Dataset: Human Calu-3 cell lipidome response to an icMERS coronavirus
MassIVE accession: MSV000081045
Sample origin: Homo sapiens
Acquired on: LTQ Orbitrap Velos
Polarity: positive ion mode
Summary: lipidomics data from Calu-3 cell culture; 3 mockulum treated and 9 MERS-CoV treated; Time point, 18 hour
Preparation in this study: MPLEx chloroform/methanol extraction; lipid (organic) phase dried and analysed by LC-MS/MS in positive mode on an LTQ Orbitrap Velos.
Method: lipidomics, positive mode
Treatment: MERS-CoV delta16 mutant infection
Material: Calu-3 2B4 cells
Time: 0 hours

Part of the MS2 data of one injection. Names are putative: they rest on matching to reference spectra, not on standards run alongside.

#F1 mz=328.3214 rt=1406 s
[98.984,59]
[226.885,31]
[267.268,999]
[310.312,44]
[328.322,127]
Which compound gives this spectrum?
The ion is C20H42NO2+.
Annotated peaks: 328.322 C20H42NO2+ precursor; 310.312 C20H40NO+ loss of H2O; 267.268 C18H35O+ loss of C2H7NO

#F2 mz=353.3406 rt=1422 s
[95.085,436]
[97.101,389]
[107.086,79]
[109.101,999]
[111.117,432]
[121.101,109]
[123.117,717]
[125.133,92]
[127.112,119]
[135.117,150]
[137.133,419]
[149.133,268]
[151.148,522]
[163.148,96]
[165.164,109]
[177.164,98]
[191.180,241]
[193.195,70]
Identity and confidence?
C23H45O2+; most likely C23H44O2 as [M+H]+. No structure assigned.
Annotated peaks: 193.195 C14H25+; 191.180 C14H23+; 177.164 C13H21+; 165.164 C12H21+; 163.148 C12H19+; 151.148 C11H19+; 149.133 C11H17+; 137.133 C10H17+; 135.117 C10H15+; 127.112 C8H15O+; 125.133 C9H17+; 123.117 C9H15+; 121.101 C9H13+; 111.117 C8H15+; 109.101 C8H13+; 107.086 C8H11+; 97.101 C7H13+; 95.085 C7H11+

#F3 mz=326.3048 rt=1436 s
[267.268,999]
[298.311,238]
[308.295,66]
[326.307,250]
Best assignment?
C20H40NO2+; most likely C20H39NO2 as [M+H]+. No structure assigned.
Annotated peaks: 326.307 C20H40NO2+ precursor; 308.295 C20H38NO+ loss of H2O; 298.311 C19H40NO+ loss of CO; 267.268 C18H35O+ loss of C2H5NO
Structure candidates for C20H39NO2 [M+H]+, most likely first: N-(2-oxoethyl)octadecanamide, CCCCCCCCCCCCCCCCCC(=O)NCC=O, p=26%; not listed, p=74%

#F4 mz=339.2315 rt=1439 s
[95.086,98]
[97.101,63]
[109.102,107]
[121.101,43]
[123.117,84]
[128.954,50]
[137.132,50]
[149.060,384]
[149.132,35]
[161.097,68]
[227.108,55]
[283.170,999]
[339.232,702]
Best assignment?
C23H31O2+; most likely C23H30O2 as [M+H]+. No structure assigned. Likely class: Benzene and substituted derivatives.
Annotated peaks: 339.232 C23H31O2+ precursor; 283.170 C19H23O2+ loss of C4H8; 161.097 C11H13O+; 149.060 C9H9O2+; 137.132 C10H17+; 123.117 C9H15+; 121.101 C9H13+; 109.102 C8H13+; 97.101 C7H13+; 95.086 C7H11+
Structure candidates for C23H30O2 [M+H]+, most likely first: CCOc1ccc(C(=O)c2cc(C(C)(C)C)cc(C(C)(C)C)c2)cc1 (in silico), p=12%; not listed, p=88%

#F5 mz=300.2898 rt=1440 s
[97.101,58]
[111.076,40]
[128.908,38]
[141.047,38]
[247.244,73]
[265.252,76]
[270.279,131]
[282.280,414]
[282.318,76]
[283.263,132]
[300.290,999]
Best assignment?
C18H38NO2+; most likely C18H37NO2 as [M+H]+. No structure assigned.
Annotated peaks: 300.290 C18H38NO2+ precursor; 283.263 C18H35O2+ loss of NH3; 282.280 C18H36NO+ loss of H2O; 270.279 C17H36NO+ loss of CH2O; 265.252 C18H33O+ loss of H2O + NH3; 97.101 C7H13+
Structure candidates for C18H37NO2 [M+H]+, most likely first: Palmitoylethanolamide, CCCCCCCCCCCCCCCC(=O)NCCO, p=30%; not listed, p=70%

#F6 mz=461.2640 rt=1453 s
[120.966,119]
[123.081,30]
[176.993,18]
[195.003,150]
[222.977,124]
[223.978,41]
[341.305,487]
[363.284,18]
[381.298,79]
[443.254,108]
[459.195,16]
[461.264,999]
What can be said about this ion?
[M+Na]+ of LPA 18:0, C21H43O7P; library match, given at the level the spectrum supports. (lysophosphatidic acid).
Annotated peaks: 461.264 C21H43NaO7P+ precursor; 443.254 C21H41NaO6P+ loss of H2O; 381.298 C21H42NaO4+ loss of HPO3; 195.003 C3H9NaO6P+

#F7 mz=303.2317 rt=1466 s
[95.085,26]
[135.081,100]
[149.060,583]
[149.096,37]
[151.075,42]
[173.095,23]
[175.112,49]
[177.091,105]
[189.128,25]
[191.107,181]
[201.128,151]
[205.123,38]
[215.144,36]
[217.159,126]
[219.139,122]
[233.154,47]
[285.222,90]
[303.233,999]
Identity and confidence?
The ion is C20H31O2+.
Annotated peaks: 303.233 C20H31O2+ precursor; 285.222 C20H29O+ loss of H2O; 233.154 C15H21O2+ loss of C5H10; 219.139 C14H19O2+ loss of C6H12; 217.159 C15H21O+ loss of C5H10O; 215.144 C15H19O+ loss of C5H12O; 205.123 C13H17O2+ loss of C7H14; 201.128 C14H17O+; 191.107 C12H15O2+; 189.128 C13H17O+; 177.091 C11H13O2+; 175.112 C12H15O+; 151.075 C9H11O2+; 149.096 C10H13O+; 149.060 C9H9O2+; 135.081 C9H11O+; 95.085 C7H11+

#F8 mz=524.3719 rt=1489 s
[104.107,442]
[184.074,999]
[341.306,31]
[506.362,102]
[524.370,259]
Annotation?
Lipid: LPC 18:0 (C26H54NO7P, [M+H]+). Branching and the place of the chain on the backbone are not determined.
Annotated peaks: 524.370 C26H55NO7P+ precursor; 506.362 C26H53NO6P+ loss of H2O; 184.074 C5H15NO4P+; 104.107 C5H14NO+

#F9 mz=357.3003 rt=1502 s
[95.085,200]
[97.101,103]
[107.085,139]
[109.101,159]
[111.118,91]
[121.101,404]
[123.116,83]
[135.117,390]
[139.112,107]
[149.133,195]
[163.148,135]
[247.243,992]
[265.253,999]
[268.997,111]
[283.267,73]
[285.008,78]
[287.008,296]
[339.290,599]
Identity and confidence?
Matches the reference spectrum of MG 18:1: C21H40O4, ion [M+H]+. The chain is known only by its carbons and double bonds. Compound class: monoacylglycerol.
Annotated peaks: 339.290 C21H39O3+ loss of H2O; 265.253 C18H33O+ loss of C3H8O3; 247.243 C18H31+; 163.148 C12H19+; 149.133 C11H17+; 139.112 C9H15O+; 135.117 C10H15+; 123.116 C9H15+; 121.101 C9H13+; 111.118 C8H15+; 109.101 C8H13+; 107.085 C8H11+; 97.101 C7H13+; 95.085 C7H11+

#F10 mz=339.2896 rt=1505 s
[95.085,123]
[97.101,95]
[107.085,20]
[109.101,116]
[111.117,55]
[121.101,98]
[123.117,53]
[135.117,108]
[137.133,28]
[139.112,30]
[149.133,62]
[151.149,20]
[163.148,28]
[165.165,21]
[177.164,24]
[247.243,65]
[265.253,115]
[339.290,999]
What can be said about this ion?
The ion is C21H39O3+.
Annotated peaks: 339.290 C21H39O3+ precursor; 265.253 C18H33O+ loss of C3H6O2; 247.243 C18H31+ loss of C3H8O3; 177.164 C13H21+; 165.165 C12H21+; 163.148 C12H19+; 151.149 C11H19+; 149.133 C11H17+; 139.112 C9H15O+; 137.133 C10H17+; 135.117 C10H15+; 123.117 C9H15+; 121.101 C9H13+; 111.117 C8H15+; 109.101 C8H13+; 107.085 C8H11+; 97.101 C7H13+; 95.085 C7H11+

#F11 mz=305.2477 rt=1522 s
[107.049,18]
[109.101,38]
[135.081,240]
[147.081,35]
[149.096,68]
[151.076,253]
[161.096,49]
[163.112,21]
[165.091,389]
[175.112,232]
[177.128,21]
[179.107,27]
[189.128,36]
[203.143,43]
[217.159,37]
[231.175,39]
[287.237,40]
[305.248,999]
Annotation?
The ion is C20H33O2+.
Annotated peaks: 305.248 C20H33O2+ precursor; 287.237 C20H31O+ loss of H2O; 231.175 C16H23O+ loss of C4H10O; 217.159 C15H21O+ loss of C5H12O; 203.143 C14H19O+; 189.128 C13H17O+; 179.107 C11H15O2+; 177.128 C12H17O+; 175.112 C12H15O+; 165.091 C10H13O2+; 163.112 C11H15O+; 161.096 C11H13O+; 151.076 C9H11O2+; 149.096 C10H13O+; 147.081 C10H11O+; 135.081 C9H11O+; 109.101 C8H13+; 107.049 C7H7O+

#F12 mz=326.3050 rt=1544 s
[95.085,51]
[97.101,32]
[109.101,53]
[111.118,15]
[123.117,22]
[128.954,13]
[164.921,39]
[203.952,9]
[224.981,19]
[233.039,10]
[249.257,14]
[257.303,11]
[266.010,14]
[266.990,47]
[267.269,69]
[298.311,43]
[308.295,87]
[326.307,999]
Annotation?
The ion is C20H40NO2+.
Annotated peaks: 326.307 C20H40NO2+ precursor; 308.295 C20H38NO+ loss of H2O; 298.311 C19H40NO+ loss of CO; 267.269 C18H35O+ loss of C2H5NO; 249.257 C18H33+ loss of C2H7NO2; 123.117 C9H15+; 111.118 C8H15+; 109.101 C8H13+; 97.101 C7H13+; 95.085 C7H11+
Structure candidates for C20H39NO2 [M+H]+, most likely first: N-(2-oxoethyl)octadecanamide, CCCCCCCCCCCCCCCCCC(=O)NCC=O, p=41%; not listed, p=59%

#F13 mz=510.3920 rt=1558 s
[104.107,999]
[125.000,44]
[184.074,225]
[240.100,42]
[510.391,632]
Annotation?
[M+H]+ of LPC O-18:0, C26H56NO6P; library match, given at the level the spectrum supports.
Annotated peaks: 510.391 C26H57NO6P+ precursor; 240.100 C8H19NO5P+; 184.074 C5H15NO4P+; 125.000 C2H6O4P+; 104.107 C5H14NO+

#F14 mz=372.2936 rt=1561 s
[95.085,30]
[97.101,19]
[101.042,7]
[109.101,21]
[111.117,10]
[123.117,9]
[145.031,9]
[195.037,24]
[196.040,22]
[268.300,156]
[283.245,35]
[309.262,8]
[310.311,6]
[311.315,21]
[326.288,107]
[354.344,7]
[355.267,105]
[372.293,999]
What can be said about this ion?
C21H42NO2S+; most likely C21H41NO2S as [M+H]+. No structure assigned. Likely class: Carboxylic acids and derivatives.
Annotated peaks: 372.293 C21H42NO2S+ precursor; 355.267 C21H39O2S+ loss of NH3; 326.288 C20H40NS+ loss of CH2O2; 310.311 C20H40NO+ loss of CH2OS; 309.262 C20H37S+ loss of CH5NO2; 283.245 C18H35S+ loss of C3H7NO2; 268.300 C18H38N+; 145.031 C6H9O2S+; 123.117 C9H15+; 111.117 C8H15+; 109.101 C8H13+; 101.042 C5H9S+; 97.101 C7H13+; 95.085 C7H11+
Structure candidates for C21H41NO2S [M+H]+, most likely first: CCCCCCCCCCCCCCCCCC1NC(C(=O)O)CS1 (in silico), p=22%; not listed, p=78%

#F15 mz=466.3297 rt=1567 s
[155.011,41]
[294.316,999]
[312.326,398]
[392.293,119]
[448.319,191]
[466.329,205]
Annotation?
C23H49NO6P+; most likely C23H48NO6P as [M+H]+. No structure assigned. Likely class: Glycerophospholipids.
Annotated peaks: 466.329 C23H49NO6P+ precursor; 448.319 C23H47NO5P+ loss of H2O; 392.293 C20H43NO4P+ loss of C3H6O2; 312.326 C20H42NO+; 294.316 C20H40N+; 155.011 C3H8O5P+

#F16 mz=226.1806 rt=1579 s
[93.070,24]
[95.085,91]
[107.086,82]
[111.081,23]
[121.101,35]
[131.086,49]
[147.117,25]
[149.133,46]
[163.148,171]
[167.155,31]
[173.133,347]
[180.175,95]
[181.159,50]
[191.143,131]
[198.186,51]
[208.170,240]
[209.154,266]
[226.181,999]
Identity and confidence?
The ion is C13H24NO2+.
Annotated peaks: 226.181 C13H24NO2+ precursor; 209.154 C13H21O2+ loss of NH3; 208.170 C13H22NO+ loss of H2O; 198.186 C12H24NO+ loss of CO; 191.143 C13H19O+ loss of H2O + NH3; 181.159 C12H21O+ loss of CH3NO; 180.175 C12H22N+ loss of CH2O2; 173.133 C13H17+ loss of 2 H2O + NH3; 163.148 C12H19+ loss of CH5NO2; 149.133 C11H17+ loss of C2H7NO2; 147.117 C11H15+ loss of C2H9NO2; 131.086 C10H11+ loss of C3H13NO2; 121.101 C9H13+; 111.081 C7H11O+; 107.086 C8H11+; 95.085 C7H11+; 93.070 C7H9+

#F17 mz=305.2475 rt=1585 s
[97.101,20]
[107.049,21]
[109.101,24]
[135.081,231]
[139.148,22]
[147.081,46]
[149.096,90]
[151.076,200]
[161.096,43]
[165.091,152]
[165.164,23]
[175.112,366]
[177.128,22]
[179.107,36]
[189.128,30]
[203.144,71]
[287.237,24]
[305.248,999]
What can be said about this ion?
The ion is C20H33O2+.
Annotated peaks: 305.248 C20H33O2+ precursor; 287.237 C20H31O+ loss of H2O; 203.144 C14H19O+; 189.128 C13H17O+; 179.107 C11H15O2+; 177.128 C12H17O+; 175.112 C12H15O+; 165.164 C12H21+; 165.091 C10H13O2+; 161.096 C11H13O+; 151.076 C9H11O2+; 149.096 C10H13O+; 147.081 C10H11O+; 139.148 C10H19+; 135.081 C9H11O+; 109.101 C8H13+; 107.049 C7H7O+; 97.101 C7H13+

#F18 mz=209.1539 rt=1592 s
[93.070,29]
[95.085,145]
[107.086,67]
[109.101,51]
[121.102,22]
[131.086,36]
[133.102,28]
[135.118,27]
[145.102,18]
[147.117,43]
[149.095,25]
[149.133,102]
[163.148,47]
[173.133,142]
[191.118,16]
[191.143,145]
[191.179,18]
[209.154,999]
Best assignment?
The ion is C13H21O2+.
Annotated peaks: 209.154 C13H21O2+ precursor; 191.143 C13H19O+ loss of H2O; 173.133 C13H17+ loss of 2 H2O; 163.148 C12H19+ loss of CH2O2; 149.133 C11H17+ loss of C2H4O2; 149.095 C10H13O+ loss of C3H8O; 147.117 C11H15+ loss of C2H6O2; 145.102 C11H13+ loss of C2H8O2; 135.118 C10H15+ loss of C3H6O2; 133.102 C10H13+ loss of C3H8O2; 131.086 C10H11+ loss of C3H10O2; 121.102 C9H13+ loss of C4H8O2; 109.101 C8H13+; 107.086 C8H11+; 95.085 C7H11+; 93.070 C7H9+

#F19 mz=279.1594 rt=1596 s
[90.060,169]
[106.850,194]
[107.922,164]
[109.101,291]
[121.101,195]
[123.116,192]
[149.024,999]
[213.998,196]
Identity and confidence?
C16H23O4+; most likely C16H22O4 as [M+H]+. No structure assigned. Likely class: Benzene and substituted derivatives.
Annotated peaks: 149.024 C8H5O3+; 121.101 C9H13+; 109.101 C8H13+
Structure candidates for C16H22O4 [M+H]+, most likely first: Dibutyl phthalate, CCCCOC(=O)c1ccccc1C(=O)OCCCC, p=30%; Diisobutyl phthalate, CC(C)COC(=O)c1ccccc1C(=O)OCC(C)C, p=3%; not listed, p=67%

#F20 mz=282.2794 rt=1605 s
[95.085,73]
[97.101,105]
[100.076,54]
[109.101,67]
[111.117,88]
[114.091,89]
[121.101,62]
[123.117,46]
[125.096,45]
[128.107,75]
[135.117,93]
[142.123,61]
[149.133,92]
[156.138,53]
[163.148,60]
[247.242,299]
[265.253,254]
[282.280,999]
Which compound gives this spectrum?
Lipid FA 18:1 amide (C18H35NO, [M+H]+), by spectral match. (fatty acid amide).
Annotated peaks: 282.280 C18H36NO+ precursor; 265.253 C18H33O+ loss of NH3; 247.242 C18H31+ loss of H2O + NH3; 156.138 C9H18NO+; 149.133 C11H17+; 142.123 C8H16NO+; 135.117 C10H15+; 128.107 C7H14NO+; 125.096 C8H13O+; 123.117 C9H15+; 121.101 C9H13+; 114.091 C6H12NO+; 111.117 C8H15+; 109.101 C8H13+; 100.076 C5H10NO+; 97.101 C7H13+; 95.085 C7H11+

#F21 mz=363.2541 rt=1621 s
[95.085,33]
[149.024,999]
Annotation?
C22H35O4+; most likely C22H34O4 as [M+H]+. No structure assigned. Likely class: Benzene and substituted derivatives.
Annotated peaks: 149.024 C8H5O3+
Structure candidates for C22H34O4 [M+H]+, most likely first: Diheptyl phthalate, CCCCCCCOC(=O)c1ccccc1C(=O)OCCCCCCC, p=9%; 2-tetradecoxycarbonylbenzoic acid, CCCCCCCCCCCCCCOC(=O)c1ccccc1C(=O)O, p=5%; Diisoheptyl phthalate, CC(C)CCCCOC(=O)c1ccccc1C(=O)OCCCCC(C)C, p=4%; not listed, p=82%

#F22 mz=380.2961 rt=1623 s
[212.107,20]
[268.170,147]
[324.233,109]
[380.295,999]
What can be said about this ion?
C26H38NO+; most likely C26H37NO as [M+H]+. No structure assigned.
Annotated peaks: 380.295 C26H38NO+ precursor; 324.233 C22H30NO+ loss of C4H8; 268.170 C18H22NO+; 212.107 C14H14NO+
Structure candidates for C26H37NO [M+H]+, most likely first: 2-phenyl-N-(2,4,6-tritert-butylphenyl)acetamide, CC(C)(C)c1cc(C(C)(C)C)c(NC(=O)Cc2ccccc2)c(C(C)(C)C)c1, p=22%; Cc1ccc(C(=O)Nc2c(C(C)(C)C)cc(C(C)(C)C)cc2C(C)(C)C)cc1 (in silico), p=4%; not listed, p=74%

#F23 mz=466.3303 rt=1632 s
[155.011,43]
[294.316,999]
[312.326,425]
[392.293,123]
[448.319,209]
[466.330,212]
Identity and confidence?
C23H49NO6P+; most likely C23H48NO6P as [M+H]+. No structure assigned. Likely class: Glycerophospholipids.
Annotated peaks: 466.330 C23H49NO6P+ precursor; 448.319 C23H47NO5P+ loss of H2O; 392.293 C20H43NO4P+ loss of C3H6O2; 312.326 C20H42NO+; 294.316 C20H40N+; 155.011 C3H8O5P+

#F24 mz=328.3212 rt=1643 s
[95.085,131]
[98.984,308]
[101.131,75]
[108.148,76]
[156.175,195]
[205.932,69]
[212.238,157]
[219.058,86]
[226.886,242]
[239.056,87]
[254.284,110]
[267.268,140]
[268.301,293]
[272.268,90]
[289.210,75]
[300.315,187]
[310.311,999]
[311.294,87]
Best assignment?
The ion is C20H42NO2+.
Annotated peaks: 311.294 C20H39O2+ loss of NH3; 310.311 C20H40NO+ loss of H2O; 268.301 C18H38N+ loss of C2H4O2; 267.268 C18H35O+ loss of C2H7NO; 254.284 C17H36N+ loss of C3H6O2; 212.238 C14H30N+; 156.175 C10H22N+; 95.085 C7H11+

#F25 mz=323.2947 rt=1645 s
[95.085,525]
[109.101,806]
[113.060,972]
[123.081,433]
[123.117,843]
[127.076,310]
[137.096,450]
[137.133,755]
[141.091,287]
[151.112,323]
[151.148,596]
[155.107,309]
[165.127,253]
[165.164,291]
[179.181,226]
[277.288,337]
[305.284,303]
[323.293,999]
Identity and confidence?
C21H39O2+; most likely C21H38O2 as [M+H]+. No structure assigned.
Annotated peaks: 323.293 C21H39O2+ precursor; 305.284 C21H37O+ loss of H2O; 277.288 C20H37+ loss of CH2O2; 179.181 C13H23+; 165.164 C12H21+; 165.127 C11H17O+; 155.107 C9H15O2+; 151.148 C11H19+; 151.112 C10H15O+; 141.091 C8H13O2+; 137.133 C10H17+; 137.096 C9H13O+; 127.076 C7H11O2+; 123.117 C9H15+; 123.081 C8H11O+; 113.060 C6H9O2+; 109.101 C8H13+; 95.085 C7H11+
Structure candidates for C21H38O2 [M+H]+, most likely first: 3-Hexadecyl-5-methylfuran-2(5H)-one, CCCCCCCCCCCCCCCCC1=CC(C)OC1=O, p=16%; not listed, p=84%

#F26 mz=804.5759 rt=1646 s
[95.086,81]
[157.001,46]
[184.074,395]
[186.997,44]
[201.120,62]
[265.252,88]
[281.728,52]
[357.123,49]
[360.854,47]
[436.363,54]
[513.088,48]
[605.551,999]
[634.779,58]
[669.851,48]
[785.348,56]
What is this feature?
C43H83NO10P+; most likely C43H82NO10P as [M+H]+. No structure assigned. Likely class: Glycerophospholipids.
Annotated peaks: 605.551 C39H73O4+; 436.363 C23H50NO6+; 265.252 C18H33O+; 184.074 C5H15NO4P+; 95.086 C7H11+
Structure candidates for C43H82NO10P [M+H]+, most likely first: CCCCCCCCC=CCCCCCCCC(=O)OC(COC(=O)CCCCCCCCCCCCCCCCC)COP(=O)(O)OCCNCC(=O)O, p=30%; PT(18:0/18:1(9Z)), CCCCCCCCC=CCCCCCCCC(=O)OC(COC(=O)CCCCCCCCCCCCCCCCC)COP(=O)(O)OC(C)C(N)C(=O)O, p=11%; CCCCCCCCC=CCCCCCCCC(=O)OC(COC(=O)CCCCCCCCCCCCCCCCC)COP(=O)(O)OCC(NC)C(=O)O, p=3%; not listed, p=56%

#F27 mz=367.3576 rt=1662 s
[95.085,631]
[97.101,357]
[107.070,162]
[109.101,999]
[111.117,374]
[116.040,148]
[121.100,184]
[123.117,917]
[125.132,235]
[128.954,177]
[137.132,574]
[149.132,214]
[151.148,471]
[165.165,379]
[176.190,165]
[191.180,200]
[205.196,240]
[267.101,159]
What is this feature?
C24H47O2+; most likely C24H46O2 as [M+H]+. No structure assigned.
Annotated peaks: 191.180 C14H23+; 165.165 C12H21+; 151.148 C11H19+; 149.132 C11H17+; 137.132 C10H17+; 125.132 C9H17+; 123.117 C9H15+; 111.117 C8H15+; 109.101 C8H13+; 97.101 C7H13+; 95.085 C7H11+

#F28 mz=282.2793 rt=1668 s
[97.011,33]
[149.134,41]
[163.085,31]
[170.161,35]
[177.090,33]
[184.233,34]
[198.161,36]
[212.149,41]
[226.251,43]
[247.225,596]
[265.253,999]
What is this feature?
The ion is C18H36NO+.
Annotated peaks: 265.253 C18H33O+ loss of NH3

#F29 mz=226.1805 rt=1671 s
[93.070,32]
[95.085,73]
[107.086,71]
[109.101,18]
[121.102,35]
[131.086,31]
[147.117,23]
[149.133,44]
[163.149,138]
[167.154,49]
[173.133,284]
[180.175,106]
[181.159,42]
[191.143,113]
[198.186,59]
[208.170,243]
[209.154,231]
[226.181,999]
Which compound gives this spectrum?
The ion is C13H24NO2+.
Annotated peaks: 226.181 C13H24NO2+ precursor; 209.154 C13H21O2+ loss of NH3; 208.170 C13H22NO+ loss of H2O; 198.186 C12H24NO+ loss of CO; 191.143 C13H19O+ loss of H2O + NH3; 181.159 C12H21O+ loss of CH3NO; 180.175 C12H22N+ loss of CH2O2; 173.133 C13H17+ loss of 2 H2O + NH3; 163.149 C12H19+ loss of CH5NO2; 149.133 C11H17+ loss of C2H7NO2; 147.117 C11H15+ loss of C2H9NO2; 131.086 C10H11+ loss of C3H13NO2; 121.102 C9H13+; 109.101 C8H13+; 107.086 C8H11+; 95.085 C7H11+; 93.070 C7H9+
